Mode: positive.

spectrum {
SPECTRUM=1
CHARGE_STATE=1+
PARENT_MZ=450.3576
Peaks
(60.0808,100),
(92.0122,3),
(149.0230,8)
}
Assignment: Composition C27H48NO4+; not identified further. Estimated probability 0.97. It comes off at 1348 s. Collision energy 30.
Peaks: 60.0808 C3H10N+; 149.0230 C8H5O3+

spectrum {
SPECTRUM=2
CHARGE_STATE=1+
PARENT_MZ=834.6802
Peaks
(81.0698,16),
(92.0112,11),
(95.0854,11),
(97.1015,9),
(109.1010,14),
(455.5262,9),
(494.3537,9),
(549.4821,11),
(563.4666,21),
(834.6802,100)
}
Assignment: Lipid HexCer 42:1;O2 (C48H93NO8, [M+Na]+); chains and positions are not fixed. This ion alone may not settle the call. Estimated probability 0.91. It comes off at 1348 s. Collision energy 30.
Peaks: 81.0698 C6H9+; 92.0112 C3H3NNaO+; 95.0854 C7H11+; 97.1015 C7H13+; 109.1010 C8H13+; 549.4821 C33H66NaO4+; 563.4666 C35H63O5+; 834.6802 C48H93NNaO8+ (precursor)

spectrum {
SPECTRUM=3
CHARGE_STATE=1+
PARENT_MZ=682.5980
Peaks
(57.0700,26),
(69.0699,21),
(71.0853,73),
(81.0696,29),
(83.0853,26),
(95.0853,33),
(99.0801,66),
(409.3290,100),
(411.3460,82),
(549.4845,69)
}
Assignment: triacylglycerol; TG 38:1; C41H76O6; [M+NH4]+. Only the total of carbons and double bonds is known. It comes off at 1348 s. Collision energy 30.
Peaks: 57.0700 C4H9+; 69.0699 C5H9+; 71.0853 C5H11+; 81.0696 C6H9+; 83.0853 C6H11+; 95.0853 C7H11+; 99.0801 C6H11O+; 409.3290 C25H45O4+; 411.3460 C25H47O4+; 549.4845 C35H65O4+

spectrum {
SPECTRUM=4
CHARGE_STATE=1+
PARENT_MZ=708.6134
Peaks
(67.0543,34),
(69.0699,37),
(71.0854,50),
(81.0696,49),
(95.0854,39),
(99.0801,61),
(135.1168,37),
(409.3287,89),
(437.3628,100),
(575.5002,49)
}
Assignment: Lipid: TG 40:2 (C43H78O6, [M+NH4]+). Sum composition; the individual chains are not resolved. It comes off at 1349 s. Collision energy 30.
Peaks: 67.0543 C5H7+; 69.0699 C5H9+; 71.0854 C5H11+; 81.0696 C6H9+; 95.0854 C7H11+; 99.0801 C6H11O+; 135.1168 C10H15+; 409.3287 C25H45O4+; 437.3628 C27H49O4+; 575.5002 C37H67O4+

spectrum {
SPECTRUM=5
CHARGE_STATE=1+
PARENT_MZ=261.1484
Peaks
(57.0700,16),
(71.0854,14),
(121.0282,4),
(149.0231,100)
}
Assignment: Composition C16H21O3+; not identified further. Likely class: Benzene and substituted derivatives. Estimated probability 1.00. It comes off at 1349 s. Collision energy 30.
Peaks: 57.0700 C4H9+; 71.0854 C5H11+; 149.0231 C8H5O3+

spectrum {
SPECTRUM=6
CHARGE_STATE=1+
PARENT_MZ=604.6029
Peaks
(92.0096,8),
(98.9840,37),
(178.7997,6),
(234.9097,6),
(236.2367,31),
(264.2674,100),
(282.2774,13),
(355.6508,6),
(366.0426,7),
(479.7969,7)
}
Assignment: Cer 40:1;O2, C40H79NO3, [M+H-H2O]+; ceramide by its class-specific fragments. Sum composition; the individual chains are not resolved. It comes off at 1351 s. Collision energy 30.
Peaks: 236.2367 C16H30N+; 264.2674 C18H34N+; 282.2774 C18H36NO+

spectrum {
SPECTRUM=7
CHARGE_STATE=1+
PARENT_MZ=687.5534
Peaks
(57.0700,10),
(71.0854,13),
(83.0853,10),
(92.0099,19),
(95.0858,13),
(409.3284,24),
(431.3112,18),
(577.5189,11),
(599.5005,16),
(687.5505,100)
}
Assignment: C41H76NaO6+; most likely C41H76O6 as [M+Na]+. No structure assigned. Likely class: Glycerolipids. Estimated probability 0.96. It comes off at 1351 s. Collision energy 30.
Peaks: 57.0700 C4H9+; 71.0854 C5H11+; 83.0853 C6H11+; 95.0858 C7H11+; 409.3284 C23H46NaO4+; 431.3112 C25H44NaO4+; 577.5189 C37H69O4+; 687.5505 C41H76NaO6+ (precursor)

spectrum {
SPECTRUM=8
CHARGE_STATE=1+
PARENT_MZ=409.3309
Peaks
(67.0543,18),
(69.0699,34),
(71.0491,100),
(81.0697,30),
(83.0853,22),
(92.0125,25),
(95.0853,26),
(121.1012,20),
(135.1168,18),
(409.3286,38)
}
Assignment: Composition C25H45O4+; not identified further. Possibly formed in the source. Estimated probability 0.98. It comes off at 1352 s. Collision energy 30.
Peaks: 67.0543 C5H7+; 69.0699 C5H9+; 71.0491 C4H7O+; 81.0697 C6H9+; 83.0853 C6H11+; 95.0853 C7H11+; 121.1012 C9H13+; 135.1168 C10H15+; 409.3286 C25H45O4+ (precursor)

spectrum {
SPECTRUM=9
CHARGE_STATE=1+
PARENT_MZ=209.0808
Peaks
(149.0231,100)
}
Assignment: C11H13O4+; most likely C11H12O4 as [M+H]+. No structure assigned. Likely class: Benzene and substituted derivatives. Estimated probability 1.00. It comes off at 1353 s. Collision energy 30.
Ranked candidates for C11H12O4 [M+H]+: 27% 2-propoxycarbonylbenzoic acid, CCCOC(=O)c1ccccc1C(=O)O; 73% not listed
Peaks: 149.0231 C8H5O3+

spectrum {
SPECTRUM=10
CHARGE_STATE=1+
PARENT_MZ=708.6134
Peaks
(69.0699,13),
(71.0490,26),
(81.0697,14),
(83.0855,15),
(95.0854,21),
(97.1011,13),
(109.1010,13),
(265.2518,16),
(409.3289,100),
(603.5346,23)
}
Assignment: C43H82NO6+; most likely C43H78O6 as [M+NH4]+. No structure assigned. Likely class: Glycerolipids. Estimated probability 0.99. It comes off at 1356 s. Collision energy 30.
Peaks: 69.0699 C5H9+; 71.0490 C4H7O+; 81.0697 C6H9+; 83.0855 C6H11+; 95.0854 C7H11+; 97.1011 C7H13+; 109.1010 C8H13+; 265.2518 C18H33O+; 409.3289 C25H45O4+; 603.5346 C39H71O4+

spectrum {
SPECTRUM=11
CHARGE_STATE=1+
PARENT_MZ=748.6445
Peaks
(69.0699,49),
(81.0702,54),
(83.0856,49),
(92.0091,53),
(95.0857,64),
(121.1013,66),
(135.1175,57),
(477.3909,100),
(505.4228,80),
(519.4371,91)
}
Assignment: Composition C46H86NO6+; not identified further. Likely class: Glycerolipids. Estimated probability 1.00. It comes off at 1357 s. Collision energy 30.
Peaks: 69.0699 C5H9+; 81.0702 C6H9+; 83.0856 C6H11+; 95.0857 C7H11+; 121.1013 C9H13+; 135.1175 C10H15+; 477.3909 C30H53O4+; 505.4228 C32H57O4+

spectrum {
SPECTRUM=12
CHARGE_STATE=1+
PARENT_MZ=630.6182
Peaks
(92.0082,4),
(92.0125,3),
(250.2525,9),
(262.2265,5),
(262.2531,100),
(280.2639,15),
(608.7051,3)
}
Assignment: Composition C42H80NO2+; not identified further. Estimated probability 1.00. It comes off at 1357 s. Collision energy 30.
Peaks: 250.2525 C17H32N+; 262.2531 C18H32N+; 280.2639 C18H34NO+

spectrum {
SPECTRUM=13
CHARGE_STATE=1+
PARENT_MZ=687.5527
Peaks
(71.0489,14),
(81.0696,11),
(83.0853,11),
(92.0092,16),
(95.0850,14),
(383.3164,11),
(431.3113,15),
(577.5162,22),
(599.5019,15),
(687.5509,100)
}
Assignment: C41H76NaO6+; most likely C41H76O6 as [M+Na]+. No structure assigned. Likely class: Glycerolipids. Estimated probability 0.99. It comes off at 1358 s. Collision energy 30.
Peaks: 71.0489 C4H7O+; 81.0696 C6H9+; 83.0853 C6H11+; 95.0850 C7H11+; 431.3113 C25H44NaO4+; 687.5509 C41H76NaO6+ (precursor)

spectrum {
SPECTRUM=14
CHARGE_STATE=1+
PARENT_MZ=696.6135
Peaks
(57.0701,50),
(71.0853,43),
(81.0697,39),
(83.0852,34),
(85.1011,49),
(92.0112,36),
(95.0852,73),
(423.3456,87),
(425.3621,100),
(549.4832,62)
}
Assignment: Composition C42H82NO6+; not identified further. Estimated probability 0.97. It comes off at 1360 s. Collision energy 30.
Peaks: 57.0701 C4H9+; 71.0853 C5H11+; 81.0697 C6H9+; 83.0852 C6H11+; 85.1011 C6H13+; 95.0852 C7H11+; 423.3456 C26H47O4+; 425.3621 C26H49O4+

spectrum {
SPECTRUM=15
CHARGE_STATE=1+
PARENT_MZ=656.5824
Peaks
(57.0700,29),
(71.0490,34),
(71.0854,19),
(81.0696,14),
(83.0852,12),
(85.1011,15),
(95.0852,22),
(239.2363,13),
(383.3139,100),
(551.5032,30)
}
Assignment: C39H78NO6+; most likely C39H74O6 as [M+NH4]+. No structure assigned. Likely class: Glycerolipids. Estimated probability 1.00. It comes off at 1361 s. Collision energy 30.
Peaks: 57.0700 C4H9+; 71.0490 C4H7O+; 71.0854 C5H11+; 81.0696 C6H9+; 83.0852 C6H11+; 85.1011 C6H13+; 95.0852 C7H11+; 239.2363 C16H31O+; 383.3139 C23H43O4+; 551.5032 C35H67O4+

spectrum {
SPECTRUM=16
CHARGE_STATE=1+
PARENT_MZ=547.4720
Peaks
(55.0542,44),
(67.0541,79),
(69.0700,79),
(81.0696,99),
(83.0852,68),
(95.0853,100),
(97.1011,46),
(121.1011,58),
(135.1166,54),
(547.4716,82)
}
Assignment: Composition C35H63O4+; not identified further. Likely class: Glycerolipids. Estimated probability 0.99. It comes off at 1361 s. Collision energy 30.
Peaks: 55.0542 C4H7+; 67.0541 C5H7+; 69.0700 C5H9+; 81.0696 C6H9+; 83.0852 C6H11+; 95.0853 C7H11+; 97.1011 C7H13+; 121.1011 C9H13+; 135.1166 C10H15+; 547.4716 C35H63O4+ (precursor)

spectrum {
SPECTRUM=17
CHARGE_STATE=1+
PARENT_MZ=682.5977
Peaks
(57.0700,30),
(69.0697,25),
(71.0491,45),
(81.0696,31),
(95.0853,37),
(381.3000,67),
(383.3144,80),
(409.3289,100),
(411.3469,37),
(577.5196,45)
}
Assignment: triacylglycerol; TG 38:1; C41H76O6; [M+NH4]+. It comes off at 1362 s. Collision energy 30.
Peaks: 57.0700 C4H9+; 69.0697 C5H9+; 71.0491 C4H7O+; 81.0696 C6H9+; 95.0853 C7H11+; 381.3000 C23H41O4+; 383.3144 C23H43O4+; 409.3289 C25H45O4+; 411.3469 C25H47O4+; 577.5196 C37H69O4+

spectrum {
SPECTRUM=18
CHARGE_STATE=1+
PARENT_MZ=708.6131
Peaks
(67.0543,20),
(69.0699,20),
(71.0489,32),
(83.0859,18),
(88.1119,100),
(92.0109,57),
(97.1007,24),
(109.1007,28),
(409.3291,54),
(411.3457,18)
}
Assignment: Composition C43H82NO6+; not identified further. Likely class: Glycerolipids. Estimated probability 0.98. It comes off at 1363 s. Collision energy 30.
Peaks: 67.0543 C5H7+; 69.0699 C5H9+; 71.0489 C4H7O+; 83.0859 C6H11+; 97.1007 C7H13+; 109.1007 C8H13+; 409.3291 C25H45O4+; 411.3457 C25H47O4+

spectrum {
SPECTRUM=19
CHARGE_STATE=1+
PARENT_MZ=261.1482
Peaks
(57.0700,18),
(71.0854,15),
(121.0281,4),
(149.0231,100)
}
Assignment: Composition C16H21O3+; not identified further. Likely class: Benzene and substituted derivatives. Estimated probability 1.00. It comes off at 1363 s. Collision energy 30.
Peaks: 57.0700 C4H9+; 71.0854 C5H11+; 149.0231 C8H5O3+

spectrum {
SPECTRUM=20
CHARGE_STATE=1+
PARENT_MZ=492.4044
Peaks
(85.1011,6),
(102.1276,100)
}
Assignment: Best ion formula, uncertain: C30H54NO4+. Estimated probability 0.81. It comes off at 1363 s. Collision energy 30.
Peaks: 85.1011 C6H13+

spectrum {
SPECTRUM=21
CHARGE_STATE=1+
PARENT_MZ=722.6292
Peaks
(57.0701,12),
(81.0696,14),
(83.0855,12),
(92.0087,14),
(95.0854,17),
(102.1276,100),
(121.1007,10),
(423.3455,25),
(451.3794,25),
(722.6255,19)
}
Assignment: Composition C44H84NO6+; not identified further. Likely class: Glycerolipids. Estimated probability 0.95. It comes off at 1364 s. Collision energy 30.
Peaks: 57.0701 C4H9+; 81.0696 C6H9+; 83.0855 C6H11+; 95.0854 C7H11+; 121.1007 C9H13+; 423.3455 C26H47O4+; 722.6255 C44H84NO6+ (precursor)

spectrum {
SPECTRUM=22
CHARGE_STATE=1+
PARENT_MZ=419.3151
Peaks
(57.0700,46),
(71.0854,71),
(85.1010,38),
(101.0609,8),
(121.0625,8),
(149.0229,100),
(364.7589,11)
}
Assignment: Composition C26H43O4+; not identified further. Likely class: Benzene and substituted derivatives. Estimated probability 1.00. It comes off at 1366 s. Collision energy 30.
Peaks: 57.0700 C4H9+; 71.0854 C5H11+; 85.1010 C6H13+; 149.0229 C8H5O3+

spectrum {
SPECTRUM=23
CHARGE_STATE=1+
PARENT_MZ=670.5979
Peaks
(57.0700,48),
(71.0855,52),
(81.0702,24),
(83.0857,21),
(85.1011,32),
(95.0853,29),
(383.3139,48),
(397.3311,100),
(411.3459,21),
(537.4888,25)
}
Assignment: Composition C40H80NO6+; not identified further. Likely class: Glycerolipids. Estimated probability 1.00. It comes off at 1366 s. Collision energy 30.
Peaks: 57.0700 C4H9+; 71.0855 C5H11+; 81.0702 C6H9+; 83.0857 C6H11+; 85.1011 C6H13+; 95.0853 C7H11+; 383.3139 C23H43O4+; 397.3311 C24H45O4+; 411.3459 C25H47O4+

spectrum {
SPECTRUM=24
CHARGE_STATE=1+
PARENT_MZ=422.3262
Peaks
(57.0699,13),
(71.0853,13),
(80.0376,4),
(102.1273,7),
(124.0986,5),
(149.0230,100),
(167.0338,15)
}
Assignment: C25H44NO4+; most likely C25H40O4 as [M+NH4]+. No structure assigned. Likely class: Benzene and substituted derivatives. Estimated probability 0.94. It comes off at 1367 s. Collision energy 30.
Peaks: 57.0699 C4H9+; 71.0853 C5H11+; 149.0230 C8H5O3+; 167.0338 C8H7O4+

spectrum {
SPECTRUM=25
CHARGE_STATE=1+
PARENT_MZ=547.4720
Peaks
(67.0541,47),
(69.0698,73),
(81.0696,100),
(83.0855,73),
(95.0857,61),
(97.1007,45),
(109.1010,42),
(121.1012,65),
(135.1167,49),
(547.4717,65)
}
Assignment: Composition C35H63O4+; not identified further. Likely class: Glycerolipids. Estimated probability 0.99. It comes off at 1368 s. Collision energy 30.
Peaks: 67.0541 C5H7+; 69.0698 C5H9+; 81.0696 C6H9+; 83.0855 C6H11+; 95.0857 C7H11+; 97.1007 C7H13+; 109.1010 C8H13+; 121.1012 C9H13+; 135.1167 C10H15+; 547.4717 C35H63O4+ (precursor)

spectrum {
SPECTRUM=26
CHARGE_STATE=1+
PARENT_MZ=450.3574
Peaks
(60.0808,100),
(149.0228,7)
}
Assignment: Composition C27H48NO4+; not identified further. Estimated probability 0.97. It comes off at 1369 s. Collision energy 30.
Peaks: 60.0808 C3H10N+; 149.0228 C8H5O3+

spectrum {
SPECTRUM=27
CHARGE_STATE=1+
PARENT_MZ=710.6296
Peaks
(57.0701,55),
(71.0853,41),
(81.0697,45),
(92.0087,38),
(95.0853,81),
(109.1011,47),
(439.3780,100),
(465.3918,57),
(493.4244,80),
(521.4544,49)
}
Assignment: Composition C43H84NO6+; not identified further. Likely class: Glycerolipids. Estimated probability 1.00. It comes off at 1370 s. Collision energy 30.
Peaks: 57.0701 C4H9+; 71.0853 C5H11+; 81.0697 C6H9+; 95.0853 C7H11+; 109.1011 C8H13+; 439.3780 C27H51O4+; 465.3918 C29H53O4+; 493.4244 C31H57O4+; 521.4544 C33H61O4+

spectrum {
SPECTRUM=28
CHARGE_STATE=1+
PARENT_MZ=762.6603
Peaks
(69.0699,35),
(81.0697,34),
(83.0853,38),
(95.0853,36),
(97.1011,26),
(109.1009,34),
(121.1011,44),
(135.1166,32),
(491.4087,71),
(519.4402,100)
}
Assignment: Lipid: TG 44:3 (C47H84O6, [M+NH4]+). Sum composition; the individual chains are not resolved. It comes off at 1372 s. Collision energy 30.
Peaks: 69.0699 C5H9+; 81.0697 C6H9+; 83.0853 C6H11+; 95.0853 C7H11+; 97.1011 C7H13+; 109.1009 C8H13+; 121.1011 C9H13+; 135.1166 C10H15+; 491.4087 C31H55O4+; 519.4402 C33H59O4+

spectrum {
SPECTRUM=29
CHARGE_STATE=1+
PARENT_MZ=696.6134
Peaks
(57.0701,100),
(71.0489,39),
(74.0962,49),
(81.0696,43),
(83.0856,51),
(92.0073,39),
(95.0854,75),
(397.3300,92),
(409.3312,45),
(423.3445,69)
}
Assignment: Composition C42H82NO6+; not identified further. Likely class: Glycerolipids. Estimated probability 0.99. It comes off at 1374 s. Collision energy 30.
Peaks: 57.0701 C4H9+; 71.0489 C4H7O+; 81.0696 C6H9+; 83.0856 C6H11+; 95.0854 C7H11+; 397.3300 C24H45O4+; 409.3312 C25H45O4+; 423.3445 C26H47O4+

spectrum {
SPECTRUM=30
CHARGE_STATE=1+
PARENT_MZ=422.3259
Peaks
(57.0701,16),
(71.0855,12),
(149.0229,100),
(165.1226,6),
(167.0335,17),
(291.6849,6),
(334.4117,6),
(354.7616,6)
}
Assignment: C25H44NO4+; most likely C25H40O4 as [M+NH4]+. No structure assigned. Likely class: Benzene and substituted derivatives. Estimated probability 0.93. It comes off at 1375 s. Collision energy 30.
Peaks: 57.0701 C4H9+; 71.0855 C5H11+; 149.0229 C8H5O3+; 167.0335 C8H7O4+

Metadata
Source: Mus musculus
Instrument: Thermo Q Exactive Orbitrap
Time: 96 h
Dose: 100 uM
Cobalamin: 500 nM
Strain: 3T3-L1
Genotype: Bckdha knockout
Treatment: iso-FA 16:0[D7] tracer
Material: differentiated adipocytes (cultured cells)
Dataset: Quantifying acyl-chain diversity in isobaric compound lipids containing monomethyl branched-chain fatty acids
